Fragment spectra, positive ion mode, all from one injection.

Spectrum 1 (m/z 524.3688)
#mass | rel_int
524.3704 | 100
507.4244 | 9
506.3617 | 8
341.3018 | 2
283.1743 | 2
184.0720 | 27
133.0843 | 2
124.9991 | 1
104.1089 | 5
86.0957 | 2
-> The ion is C26H55NO7P+. Class: Glycerophospholipids. Observed at 210 s.
Peak formulas, by exact mass: 524.3704 precursor; 506.3617 C26H53NO6P+ (loss of H2O); 341.3018 C21H41O3+; 184.0720 C5H15NO4P+; 86.0957 C5H12N+

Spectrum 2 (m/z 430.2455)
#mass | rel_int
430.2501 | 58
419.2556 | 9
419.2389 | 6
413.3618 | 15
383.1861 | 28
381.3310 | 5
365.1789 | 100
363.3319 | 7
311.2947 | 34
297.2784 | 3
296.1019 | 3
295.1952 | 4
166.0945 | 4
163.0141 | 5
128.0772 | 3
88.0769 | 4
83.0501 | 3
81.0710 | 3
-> No annotation. Observed at 299 s.

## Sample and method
Sample origin: Ovis aries
Dose: medium
Material: plasma
Treatment: gestational BPA
Data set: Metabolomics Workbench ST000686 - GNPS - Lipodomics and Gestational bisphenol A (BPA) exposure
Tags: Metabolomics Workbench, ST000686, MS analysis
